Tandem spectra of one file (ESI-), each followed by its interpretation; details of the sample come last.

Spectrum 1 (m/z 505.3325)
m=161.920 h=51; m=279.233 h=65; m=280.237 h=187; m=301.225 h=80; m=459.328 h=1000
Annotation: Composition C33H45O4-; not identified further. Eluted at 335 s. CE 25.
Assigned peaks: 279.233: C18H31O2-; 459.328: C32H43O2-

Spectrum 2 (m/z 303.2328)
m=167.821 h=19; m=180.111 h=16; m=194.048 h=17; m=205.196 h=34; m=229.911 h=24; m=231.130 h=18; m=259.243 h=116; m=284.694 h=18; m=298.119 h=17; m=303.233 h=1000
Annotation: Composition C20H31O2-; not identified further. Possibly formed in the source. Eluted at 342 s. CE 25.
Assigned peaks: 205.196: C15H25-; 259.243: C19H31-; 303.233: C20H31O2- precursor

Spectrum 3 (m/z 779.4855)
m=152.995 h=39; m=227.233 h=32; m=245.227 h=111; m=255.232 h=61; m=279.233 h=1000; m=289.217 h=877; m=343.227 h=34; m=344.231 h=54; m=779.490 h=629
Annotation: phosphatidylglycerol (or its isomer BMP); PG 18:2_19:4; C43H73O10P; [M-H]-. Double-bond positions are not determined. Eluted at 353 s. CE 25.
Assigned peaks: 245.227: C18H29-; 255.232: C16H31O2-; 279.233: C18H31O2-; 289.217: C19H29O2-; 779.490: C43H72O10P- precursor

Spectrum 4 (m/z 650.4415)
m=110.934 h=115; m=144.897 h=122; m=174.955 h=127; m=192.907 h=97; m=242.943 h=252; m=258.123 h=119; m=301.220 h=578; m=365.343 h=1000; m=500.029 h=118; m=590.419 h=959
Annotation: [M+HCOO]- of LPC 24:1, C32H64NO7P (rule-based lipid annotation). Eluted at 337 s. CE 25.
Assigned peaks: 365.343: C24H45O2-; 590.419: C31H61NO7P-

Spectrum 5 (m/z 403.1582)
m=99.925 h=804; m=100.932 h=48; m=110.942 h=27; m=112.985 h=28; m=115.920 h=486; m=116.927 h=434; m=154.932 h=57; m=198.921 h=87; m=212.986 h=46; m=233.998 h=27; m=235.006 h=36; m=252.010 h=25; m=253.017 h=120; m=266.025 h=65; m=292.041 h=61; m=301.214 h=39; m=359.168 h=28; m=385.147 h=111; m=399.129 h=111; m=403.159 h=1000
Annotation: No annotation. Eluted at 195 s. CE 25.

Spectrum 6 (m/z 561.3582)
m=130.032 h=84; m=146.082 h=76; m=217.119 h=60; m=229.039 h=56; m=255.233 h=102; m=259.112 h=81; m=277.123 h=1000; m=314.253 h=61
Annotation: Composition C28H53N2O7S-; not identified further. Eluted at 208 s. CE 25.
Assigned peaks: 130.032: C5H8NOS-; 146.082: C6H12NO3-; 217.119: C9H17N2O4-; 229.039: C6H13O7S-; 255.233: C16H31O2-; 314.253: C18H36NOS-

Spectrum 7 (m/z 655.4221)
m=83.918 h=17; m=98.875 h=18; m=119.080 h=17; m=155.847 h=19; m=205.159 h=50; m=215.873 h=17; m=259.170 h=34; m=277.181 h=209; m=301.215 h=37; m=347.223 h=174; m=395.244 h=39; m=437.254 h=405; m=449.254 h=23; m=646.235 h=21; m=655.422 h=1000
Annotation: Composition C39H59O8-; not identified further. Eluted at 297 s. CE 25.
Assigned peaks: 205.159: C14H21O-; 259.170: C17H23O2-; 277.181: C17H25O3-; 347.223: C21H31O4-; 395.244: C22H35O6-; 437.254: C24H37O7-; 449.254: C25H37O7-; 655.422: C39H59O8- precursor

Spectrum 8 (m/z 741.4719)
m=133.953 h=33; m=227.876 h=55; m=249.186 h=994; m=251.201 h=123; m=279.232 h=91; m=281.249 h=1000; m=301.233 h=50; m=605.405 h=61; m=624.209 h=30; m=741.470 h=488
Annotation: Ion C40H70O10P-, likely [M-H]- of C40H71O10P; structure open. Eluted at 354 s. CE 25.
Assigned peaks: 249.186: C16H25O2-; 251.201: C16H27O2-; 279.232: C18H31O2-; 281.249: C18H33O2-; 741.470: C40H70O10P- precursor

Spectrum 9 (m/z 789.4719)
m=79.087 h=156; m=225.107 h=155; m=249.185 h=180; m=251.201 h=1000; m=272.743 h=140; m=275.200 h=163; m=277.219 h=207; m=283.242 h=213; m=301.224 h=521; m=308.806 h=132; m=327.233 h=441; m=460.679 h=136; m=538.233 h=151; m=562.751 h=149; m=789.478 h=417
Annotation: Ion formula probably C44H70O10P-. Eluted at 289 s. CE 25.
Assigned peaks: 249.185: C16H25O2-; 251.201: C16H27O2-; 275.200: C18H27O2-; 283.242: C21H31-; 327.233: C22H31O2-; 538.233: C27H39O9P-•; 789.478: C44H70O10P- precursor

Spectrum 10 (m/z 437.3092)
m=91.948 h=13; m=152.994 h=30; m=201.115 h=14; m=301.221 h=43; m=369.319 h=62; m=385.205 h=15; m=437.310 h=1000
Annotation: Unassigned. Eluted at 224 s. CE 25.

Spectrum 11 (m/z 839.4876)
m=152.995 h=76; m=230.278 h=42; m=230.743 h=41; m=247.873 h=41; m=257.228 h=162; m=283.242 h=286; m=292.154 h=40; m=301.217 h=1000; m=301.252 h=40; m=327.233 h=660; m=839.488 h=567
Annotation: phosphatidylglycerol (or its isomer BMP); PG 20:5_22:6; C48H73O10P; [M-H]-. Double-bond positions are not determined. Eluted at 305 s. CE 25.
Assigned peaks: 152.995: C3H6O5P-; 257.228: C19H29-; 283.242: C21H31-; 301.217: C20H29O2-; 327.233: C22H31O2-; 839.488: C48H72O10P- precursor

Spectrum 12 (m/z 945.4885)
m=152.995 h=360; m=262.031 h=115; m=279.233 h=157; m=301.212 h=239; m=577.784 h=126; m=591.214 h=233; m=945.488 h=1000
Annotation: [M+Na-2H]- of C45H82O15P2: DLCL 36:4, CCCCCC=CC=CCCCCCCCCC(=O)OCC(O)COP(=O)(O)OCC(O)COP(=O)(O)OCC(O)COC(=O)CCCCCCCCC=CC=CCCCCC, or an isomer much like it. Likely class: Glycerophospholipids. This ion alone may not settle the call. Eluted at 327 s. CE 25.
Assigned peaks: 279.233: C18H31O2-; 591.214: C26H41O11P2-; 945.488: C45H80NaO15P2- precursor

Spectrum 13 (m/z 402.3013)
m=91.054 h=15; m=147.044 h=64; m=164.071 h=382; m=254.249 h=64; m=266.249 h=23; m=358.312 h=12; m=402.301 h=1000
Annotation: [M-H]- of C25H41NO3: Phe-C16:0, CCCCCCCCCCCCCCCC(=O)NC(Cc1ccccc1)C(=O)O, or an isomer much like it. Likely class: Carboxylic acids and derivatives. Eluted at 201 s. CE 25.
Assigned peaks: 147.044: C9H7O2-; 164.071: C9H10NO2-; 254.249: C16H32NO-; 266.249: C17H32NO-; 402.301: C25H40NO3- precursor
Ranked candidates for C25H41NO3 [M-H]-: Phe-C16:0, CCCCCCCCCCCCCCCC(=O)NC(Cc1ccccc1)C(=O)O: 95%; other: 5%

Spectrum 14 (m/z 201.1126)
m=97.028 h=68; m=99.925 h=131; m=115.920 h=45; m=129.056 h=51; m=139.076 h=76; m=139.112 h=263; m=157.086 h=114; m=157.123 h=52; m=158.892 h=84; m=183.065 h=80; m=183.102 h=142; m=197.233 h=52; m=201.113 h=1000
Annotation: Composition C10H17O4-; not identified further. Eluted at 230 s. CE 25.
Assigned peaks: 129.056: C6H9O3-; 139.076: C8H11O2-; 139.112: C9H15O-; 157.123: C9H17O2-; 183.102: C10H15O3-; 201.113: C10H17O4- precursor

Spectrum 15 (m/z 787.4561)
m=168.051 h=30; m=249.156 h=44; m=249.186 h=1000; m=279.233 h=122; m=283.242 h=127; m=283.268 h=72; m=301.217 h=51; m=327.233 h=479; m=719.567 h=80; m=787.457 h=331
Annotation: Ion C44H68O10P-, likely [M-H]- of C44H69O10P; structure open. Likely class: Glycerophospholipids. Eluted at 257 s. CE 25.
Assigned peaks: 249.186: C16H25O2-; 279.233: C18H31O2-; 283.242: C21H31-; 301.217: C20H29O2-; 327.233: C22H31O2-; 787.457: C44H68O10P- precursor

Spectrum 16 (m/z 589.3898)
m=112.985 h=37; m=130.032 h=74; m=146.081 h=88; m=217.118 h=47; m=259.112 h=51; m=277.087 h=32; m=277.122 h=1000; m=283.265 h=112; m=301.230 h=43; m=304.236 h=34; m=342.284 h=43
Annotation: Composition C30H57N2O7S-; not identified further. Eluted at 302 s. CE 25.
Assigned peaks: 130.032: C5H8NOS-; 146.081: C6H12NO3-; 217.118: C9H17N2O4-; 283.265: C18H35O2-; 342.284: C20H40NOS-

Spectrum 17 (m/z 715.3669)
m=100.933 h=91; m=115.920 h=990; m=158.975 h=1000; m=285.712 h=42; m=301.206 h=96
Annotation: Not annotated. Eluted at 315 s. CE 25.

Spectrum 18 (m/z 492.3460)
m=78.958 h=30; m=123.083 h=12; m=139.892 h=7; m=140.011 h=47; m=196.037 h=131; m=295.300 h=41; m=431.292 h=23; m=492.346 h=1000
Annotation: Composition C25H51NO6P-; not identified further. Eluted at 294 s. CE 25.
Assigned peaks: 140.011: C2H7NO4P-; 196.037: C5H11NO5P-; 295.300: C20H39O-; 431.292: C23H44O5P-; 492.346: C25H51NO6P- precursor

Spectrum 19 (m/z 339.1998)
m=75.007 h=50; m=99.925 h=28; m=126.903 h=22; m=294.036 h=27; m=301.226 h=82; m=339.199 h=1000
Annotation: No confident match or formula. Eluted at 351 s. CE 25.

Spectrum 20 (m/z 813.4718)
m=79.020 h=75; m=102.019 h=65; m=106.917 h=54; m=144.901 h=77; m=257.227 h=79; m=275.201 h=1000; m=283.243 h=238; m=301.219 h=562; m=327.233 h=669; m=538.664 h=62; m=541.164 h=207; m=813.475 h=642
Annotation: Ion C46H70O10P-, likely [M-H]- of C46H71O10P; structure open. Likely class: Glycerophospholipids. Eluted at 262 s. CE 25.
Assigned peaks: 257.227: C19H29-; 275.201: C18H27O2-; 283.243: C21H31-; 327.233: C22H31O2-; 813.475: C46H70O10P- precursor

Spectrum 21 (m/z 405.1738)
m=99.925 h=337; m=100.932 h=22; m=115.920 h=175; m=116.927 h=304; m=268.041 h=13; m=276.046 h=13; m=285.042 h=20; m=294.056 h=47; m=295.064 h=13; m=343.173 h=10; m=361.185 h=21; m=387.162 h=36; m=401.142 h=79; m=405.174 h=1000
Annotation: No annotation. Eluted at 217 s. CE 25.

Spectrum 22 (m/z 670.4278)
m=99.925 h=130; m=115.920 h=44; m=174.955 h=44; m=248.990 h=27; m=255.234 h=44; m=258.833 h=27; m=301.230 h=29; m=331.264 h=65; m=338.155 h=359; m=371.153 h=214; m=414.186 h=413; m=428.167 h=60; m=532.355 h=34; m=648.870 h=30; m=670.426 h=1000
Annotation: Unassigned. Eluted at 248 s. CE 25.

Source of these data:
Sample origin: Mus musculus
MS platform: Thermo Q Exactive Plus Orbitrap
Method: negative mode, reversed phase C18
Treatment: 24 h fasting, no NAC
Material: liver
Genotype: wild type
Sample: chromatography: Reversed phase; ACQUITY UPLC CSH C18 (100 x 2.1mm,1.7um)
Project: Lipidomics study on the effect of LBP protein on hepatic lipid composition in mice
